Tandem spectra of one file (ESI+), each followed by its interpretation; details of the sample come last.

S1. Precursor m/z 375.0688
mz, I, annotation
144.077, 43, 
147.042, 297, 
148.045, 115, 
150.069, 45, 
166.087, 61, 
169.026, 157, C9H6NaO2+
170.995, 61, 
183.025, 69, C6H8NaO5+
206.051, 42, 
211.022, 39, 
229.032, 1000, 
230.034, 158, 
258.022, 37, 
375.069, 895, C16H16NaO9+ (precursor)
ID: Likely formula C16H16O9 ([M+Na]+, ion C16H16NaO9+). Retention 2.9 min.
Chance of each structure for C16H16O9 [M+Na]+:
COC(=O)C(CC(=O)O)C(OC(=O)C=Cc1ccc(O)cc1)C(=O)O (in silico), p=10%
COC(=O)CC(C(=O)O)C(OC(=O)C=Cc1ccc(O)cc1)C(=O)O, p=9%
not listed, p=81%

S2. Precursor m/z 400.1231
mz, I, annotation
117.032, 59, 
129.017, 35, 
143.036, 30, 
145.027, 175, C9H5O2+
147.042, 33, 
162.026, 47, 
177.055, 1000, C10H9O3+
178.057, 114, 
179.051, 49, 
207.013, 41, C6H7O8+
207.046, 56, 
211.217, 38, 
317.040, 37, 
345.092, 35, 
ID: Likely formula C17H18O10 ([M+NH4]+, ion C17H22NO10+). Another ion of the same compound would help confirm this. Retention 3.1 min.

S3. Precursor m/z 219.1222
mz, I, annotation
81.069, 138, C6H9+
99.041, 57, 
99.079, 120, 
109.047, 59, 
109.062, 96, 
110.068, 57, 
127.074, 287, C7H11O2+ (C3H8O3 lost)
141.090, 346, C8H13O2+ (C2H6O3 lost)
155.071, 434, 
159.100, 132, C8H15O3+ (C2H4O2 lost)
169.086, 348, C9H13O3+ (CH6O2 lost)
173.075, 82, 
187.096, 1000, C9H15O4+ (CH4O lost)
188.100, 107, 
ID: Likely formula C10H18O5 ([M+H]+, ion C10H19O5+). Retention 2.8 min.

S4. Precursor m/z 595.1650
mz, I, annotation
270.055, 53, 
287.053, 1000, C15H11O6+
288.054, 71, 
289.061, 45, 
313.068, 84, C17H13O6+
343.080, 134, C18H15O7+
344.090, 50, 
367.081, 50, C20H15O7+
405.681, 58, 
445.112, 88, C22H21O10+
449.107, 253, C21H21O11+
463.123, 156, C22H23O11+
468.099, 45, 
595.171, 180, 
ID: The ion is C27H31O15+. Retention 2.3 min.

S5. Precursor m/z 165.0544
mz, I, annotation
81.069, 21, 
91.053, 59, C7H7+ (C2H2O3 lost)
92.056, 22, 
119.049, 151, C8H7O+ (CH2O2 lost)
123.044, 31, 
147.042, 1000, C9H7O2+ (H2O lost)
148.054, 24, 
152.013, 30, 
165.057, 486, 
ID: The ion is C9H9O3+. Class: Cinnamic acids and derivatives. Retention 2.9 min.

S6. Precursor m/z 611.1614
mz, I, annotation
85.009, 58, 
129.052, 107, 
147.069, 56, 
159.035, 78, 
161.047, 58, 
172.123, 56, 
222.017, 58, 
249.182, 63, C16H25O2+
294.106, 80, 
303.049, 1000, C15H11O7+
374.268, 100, 
381.119, 61, C18H21O9+
443.143, 80, 
465.097, 219, 
ID: The ion is C27H31O16+. Retention 2.4 min.

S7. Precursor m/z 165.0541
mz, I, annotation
118.941, 29, 
119.048, 156, C8H7O+ (CH2O2 lost)
123.043, 104, C7H7O2+ (C2H2O lost)
147.043, 1000, C9H7O2+ (H2O lost)
148.049, 88, 
149.117, 100, 
158.967, 57, 
165.054, 397, C9H9O3+ (precursor)
ID: The ion is C9H9O3+. Class: Cinnamic acids and derivatives. Retention 1.5 min.

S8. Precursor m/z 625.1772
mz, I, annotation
85.031, 32, 
127.041, 44, 
228.040, 27, 
229.049, 49, 
271.063, 38, 
274.045, 38, 
302.041, 134, 
316.079, 27, 
317.066, 1000, C16H13O7+
318.074, 159, 
319.082, 34, C16H15O7+
479.112, 26, 
480.131, 30, 
622.035, 42, 
ID: Formula C28H32O16, ion [M+H]+. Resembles isorhamnetin-3-O-rutinoside (COc1cc(-c2oc3cc(O)cc(O)c3c(=O)c2OC2OC(COC3OC(C)C(O)C(O)C3O)C(O)C(O)C2O)ccc1O) but not peak for peak; possibly an isomer. The isomer Isorhamnetin 3-O-neohesperidoside (COc1cc(-c2oc3cc(O)cc(O)c3c(=O)c2OC2OC(CO)C(O)C(O)C2OC2OC(C)C(O)C(O)C2O)ccc1O) fits about as well. (Flavonoids). Retention 2.7 min.

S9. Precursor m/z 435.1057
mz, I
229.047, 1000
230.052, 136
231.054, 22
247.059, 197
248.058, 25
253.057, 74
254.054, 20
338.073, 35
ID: The ion is C22H20NaO8+. Retention 4.2 min.

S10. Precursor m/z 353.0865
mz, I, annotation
119.050, 138, 
120.052, 26, 
147.043, 1000, C9H7O2+
148.051, 79, 
149.055, 74, 
165.053, 148, 
166.054, 25, 
193.086, 31, 
219.038, 25, 
267.049, 23, 
312.333, 24, 
317.069, 25, 
318.068, 46, 
340.050, 36, 
ID: Likely formula C16H16O9 ([M+H]+, ion C16H17O9+). Another ion of the same compound would help confirm this. Retention 2.9 min.

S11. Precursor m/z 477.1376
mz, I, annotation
147.039, 67, 
151.040, 91, 
195.076, 59, C12H12NaO+
271.069, 67, 
295.071, 59, 
304.043, 67, 
314.096, 87, 
337.067, 57, 
391.139, 144, C20H23O8+ (CH3NaO3 lost)
392.142, 125, 
433.145, 283, C20H26NaO9+ (CO2 lost)
434.144, 99, 
459.158, 59, 
477.138, 1000, C21H26NaO11+ (precursor)
ID: Likely formula C21H26O11 ([M+Na]+, ion C21H26NaO11+). Class: Cinnamic acids and derivatives. Another ion of the same compound would help confirm this. Retention 3.0 min.

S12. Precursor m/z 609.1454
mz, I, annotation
103.040, 98, 
127.038, 120, C6H7O3+
145.047, 89, 
202.106, 79, 
221.005, 104, 
271.058, 260, C15H11O5+
303.051, 1000, C15H11O7+
304.058, 149, 
305.064, 98, C15H13O7+
379.195, 79, 
426.191, 82, 
452.065, 82, 
460.070, 114, 
527.028, 79, 
ID: The ion is C27H29O16+. Retention 2.6 min.
Chance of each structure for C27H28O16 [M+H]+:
CC(O)(CC(=O)O)CC(=O)OCC1OC(Oc2c(-c3ccc(O)c(O)c3)oc3cc(O)cc(O)c3c2=O)C(O)C(O)C1O, p=21%
not listed, p=79%

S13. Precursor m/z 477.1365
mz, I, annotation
123.075, 122, 
127.037, 95, C4H8NaO3+
128.037, 95, 
148.049, 95, 
167.086, 139, C13H11+
192.079, 98, 
349.037, 78, 
373.082, 78, 
373.124, 108, 
391.134, 108, C18H24NaO8+ (C3H2O3 lost)
397.164, 78, 
433.145, 478, C20H26NaO9+ (CO2 lost)
434.157, 166, 
477.136, 1000, C21H26NaO11+ (precursor)
ID: Likely formula C21H26O11 ([M+Na]+, ion C21H26NaO11+). Class: Cinnamic acids and derivatives. Another ion of the same compound would help confirm this. Retention 3.0 min.

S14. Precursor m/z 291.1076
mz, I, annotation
81.031, 138, 
82.034, 38, 
85.029, 119, C4H5O2+
87.007, 69, C3H3O3+
91.043, 29, 
99.042, 73, 
109.027, 222, C6H5O2+
116.989, 30, 
127.038, 1000, C6H7O3+
187.059, 31, 
213.044, 53, 
231.050, 334, C9H11O7+ (C3H8O lost)
232.050, 46, 
289.086, 86, 
ID: The ion is C12H19O8+. Class: Organooxygen compounds. Retention 1.4 min.
Chance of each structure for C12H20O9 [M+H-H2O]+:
CC(C)OC1OC(COC(=O)CC(=O)O)C(O)C(O)C1O (in silico), p=18%
not listed, p=82%

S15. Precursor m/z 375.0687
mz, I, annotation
114.087, 49, 
119.048, 85, 
147.043, 602, C9H7O2+
148.047, 51, 
169.024, 214, 
211.023, 106, C9H7O6+
213.030, 43, 
229.032, 1000, 
230.034, 103, 
231.039, 57, 
361.058, 44, 
373.087, 46, 
373.264, 49, 
375.063, 375, C16H16NaO9+ (precursor)
ID: Likely formula C16H16O9 ([M+Na]+, ion C16H16NaO9+). Retention 2.8 min.
Chance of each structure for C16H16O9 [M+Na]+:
COC(=O)C(CC(=O)O)C(OC(=O)C=Cc1ccc(O)cc1)C(=O)O (in silico), p=10%
COC(=O)CC(C(=O)O)C(OC(=O)C=Cc1ccc(O)cc1)C(=O)O, p=9%
not listed, p=81%

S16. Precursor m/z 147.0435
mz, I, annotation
91.055, 150, 
119.049, 482, C8H7O+ (CO lost)
123.043, 71, 
128.941, 57, 
147.044, 1000, C9H7O2+ (precursor)
ID: The ion is C9H7O2+. Retention 1.4 min.

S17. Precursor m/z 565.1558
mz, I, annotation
283.060, 771, C16H11O5+
284.065, 123, 
313.069, 1000, C17H13O6+
314.079, 159, 
323.089, 147, C19H15O5+
337.068, 379, C19H13O6+
349.069, 140, 
351.091, 119, C13H19O11+
379.083, 193, C14H19O12+
397.088, 135, C21H17O8+
415.102, 286, C21H19O9+
433.112, 708, C21H21O10+
434.111, 149, 
565.157, 379, C26H29O14+ (precursor)
ID: Likely formula C26H28O14 ([M+H]+, ion C26H29O14+). Retention 2.2 min.
Chance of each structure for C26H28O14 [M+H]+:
O=c1cc(-c2ccc(O)cc2)oc2c(C3OC(CO)C(O)C(O)C3OC3OCC(O)C(O)C3O)c(O)cc(O)c12, p=33%
Isovitexin 2''-O-arabinoside, O=c1cc(-c2ccc(O)cc2)oc2cc(O)c(C3OC(CO)C(O)C(O)C3OC3OCC(O)C(O)C3O)c(O)c12, p=13%
not listed, p=54%

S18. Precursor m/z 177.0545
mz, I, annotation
133.061, 195, 
134.035, 96, 
145.027, 311, C9H5O2+ (CH4O lost)
167.970, 72, 
177.054, 1000, C10H9O3+ (precursor)
ID: Likely formula C10H8O3 ([M+H]+, ion C10H9O3+). Retention 3.6 min.

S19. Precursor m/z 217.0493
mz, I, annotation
109.103, 15, 
118.042, 13, 
127.143, 8, 
131.045, 9, 
145.121, 14, 
146.033, 14, 
173.060, 16, C11H9O2+ (CO2 lost)
173.100, 8, 
174.030, 83, 
175.037, 8, 
178.026, 12, 
202.026, 289, 
203.027, 24, 
217.049, 1000, C12H9O4+ (precursor)
ID: [M+H]+, C12H8O4, c12ccoc1cc1oc(=O)ccc1c2OC, Bergapten [level 2]. Retention 4.3 min.

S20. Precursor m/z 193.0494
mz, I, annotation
90.953, 34, 
109.052, 39, 
109.064, 38, C7H9O+ (C3O3 lost)
134.029, 30, 
137.059, 160, C8H9O2+ (C2O2 lost)
146.014, 27, 
149.058, 110, C9H9O2+ (CO2 lost)
168.982, 49, 
193.049, 1000, C10H9O4+ (precursor)
ID: The ion is C10H9O4+. Retention 2.7 min.
Chance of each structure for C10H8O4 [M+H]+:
5,7-dihydroxy-4-methylcoumarin, Cc1cc(=O)oc2cc(O)cc(O)c12, p=10%
8-hydroxy-6-methoxychromen-2-one, COc1cc(O)c2oc(=O)ccc2c1, p=6%
not listed, p=84%

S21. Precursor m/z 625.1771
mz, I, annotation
139.053, 40, 
145.050, 34, 
147.042, 43, 
271.060, 107, C15H11O5+
302.041, 170, 
317.067, 1000, C16H13O7+
318.071, 125, 
345.062, 37, 
407.158, 34, 
479.100, 44, C18H23O15+
479.140, 37, 
540.001, 47, 
622.032, 214, 
623.037, 69, 
ID: The ion is C28H33O16+. Class: Flavonoids. Retention 2.6 min.

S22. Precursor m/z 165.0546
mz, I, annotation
81.059, 43, 
91.053, 88, C7H7+ (C2H2O3 lost)
119.048, 299, C8H7O+ (CH2O2 lost)
120.053, 73, 
147.044, 1000, C9H7O2+ (H2O lost)
148.046, 95, 
165.053, 251, C9H9O3+ (precursor)
ID: The ion is C9H9O3+. Class: Cinnamic acids and derivatives. Retention 2.8 min.

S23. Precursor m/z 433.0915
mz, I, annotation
174.034, 25, 
202.026, 224, 
203.027, 44, 
217.049, 1000, C12H9O4+
218.052, 121, 
ID: The ion is C24H17O8+. Retention 4.3 min.

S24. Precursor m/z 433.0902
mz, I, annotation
174.031, 83, 
202.025, 307, 
203.026, 72, 
217.050, 1000, C12H9O4+
218.054, 142, 
ID: The ion is C24H17O8+. Retention 4.4 min.

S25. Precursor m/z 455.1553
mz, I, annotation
97.029, 53, C5H5O2+
109.028, 34, 
119.048, 92, C8H7O+
127.040, 84, 
147.044, 1000, C9H7O2+
148.044, 42, 
165.055, 146, C9H9O3+
209.146, 31, 
239.078, 28, 
291.091, 37, 
395.052, 46, 
395.098, 600, C18H19O10+ (C3H8O lost)
396.098, 154, 
453.169, 40, 
ID: Likely formula C21H26O11 ([M+H]+, ion C21H27O11+). Retention 3.0 min.

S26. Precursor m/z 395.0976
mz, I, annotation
85.028, 36, 
91.051, 49, 
97.030, 67, 
119.047, 128, 
128.040, 47, 
147.044, 1000, C9H7O2+
148.048, 136, 
149.050, 59, 
165.054, 56, C9H9O3+
187.076, 46, C12H11O2+
291.083, 47, C15H15O6+
369.060, 53, 
393.183, 42, 
395.098, 283, C18H19O10+ (precursor)
ID: The ion is C18H19O10+. May be an in-source fragment. Retention 3.0 min.

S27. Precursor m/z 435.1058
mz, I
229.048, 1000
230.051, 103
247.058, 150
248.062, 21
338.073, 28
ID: The ion is C22H20NaO8+. Retention 4.2 min.

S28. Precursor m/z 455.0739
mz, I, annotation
218.052, 36, 
239.032, 1000, 
240.036, 114, 
241.037, 20, 
254.035, 26, 
257.041, 213, C12H10NaO5+
258.046, 39, 
263.036, 75, 
353.048, 76, 
354.053, 21, 
362.064, 34, 
ID: The ion is C24H16NaO8+. Class: Coumarins and derivatives. Retention 4.4 min.

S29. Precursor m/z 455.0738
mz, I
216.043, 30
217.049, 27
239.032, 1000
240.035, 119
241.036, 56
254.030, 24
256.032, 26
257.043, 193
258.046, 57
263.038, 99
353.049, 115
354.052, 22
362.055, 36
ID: The ion is C24H16NaO8+. Class: Coumarins and derivatives. Retention 4.3 min.

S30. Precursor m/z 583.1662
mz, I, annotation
121.027, 407, C7H5O2+
191.036, 151, 
195.029, 148, C9H7O5+
297.063, 199, 
313.074, 473, C10H17O11+
331.080, 316, C17H15O7+
355.091, 151, 
397.099, 163, C14H21O13+
415.098, 349, C21H19O9+
427.088, 166, C18H19O12+
433.112, 1000, C21H21O10+
434.118, 187, 
451.124, 500, C21H23O11+
452.133, 163, 
ID: Likely formula C26H30O15 ([M+H]+, ion C26H31O15+). Retention 1.7 min.

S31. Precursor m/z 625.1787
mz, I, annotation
136.065, 25, 
274.052, 27, 
302.044, 32, 
317.065, 1000, C16H13O7+
318.070, 91, 
318.132, 28, 
479.119, 102, C22H23O12+
480.121, 64, 
497.141, 33, 
541.032, 30, 
554.164, 41, 
617.969, 28, 
622.030, 134, 
623.030, 33, 
ID: The ion is C28H33O16+. Class: Flavonoids. Retention 2.7 min.

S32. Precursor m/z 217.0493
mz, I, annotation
146.037, 7, 
161.060, 8, C10H9O2+ (C2O2 lost)
173.059, 10, C11H9O2+ (CO2 lost)
174.031, 59, 
175.034, 7, 
202.025, 299, 
203.030, 33, 
217.049, 1000, C12H9O4+ (precursor)
ID: Putatively Bergapten (C12H8O4, [M+H]+): c1coc2cc3oc(=O)ccc3c(OC)c12 A positional isomer or stereoisomer could give the same spectrum. Belongs to Coumarins and derivatives. Retention 4.3 min.

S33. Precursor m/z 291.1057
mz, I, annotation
81.031, 86, 
82.042, 93, 
85.026, 83, 
87.008, 90, C3H3O3+
99.044, 163, C5H7O2+
109.027, 412, C6H5O2+
127.039, 1000, C6H7O3+
128.043, 116, 
155.060, 93, 
205.021, 90, 
217.050, 106, 
231.049, 535, C9H11O7+ (C3H8O lost)
289.094, 123, 
289.110, 133, 
ID: The ion is C12H19O8+. Class: Organooxygen compounds. Retention 1.3 min.
Chance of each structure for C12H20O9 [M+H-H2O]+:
CC(C)OC1OC(COC(=O)CC(=O)O)C(O)C(O)C1O (in silico), p=18%
not listed, p=82%

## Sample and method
Source: Citrus medica
Instrument: maXis 4G
Study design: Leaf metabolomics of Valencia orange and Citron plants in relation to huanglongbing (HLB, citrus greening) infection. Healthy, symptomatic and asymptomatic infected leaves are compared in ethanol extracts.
Material: leaf
Extract: ethanol
Strain: Citron
Title: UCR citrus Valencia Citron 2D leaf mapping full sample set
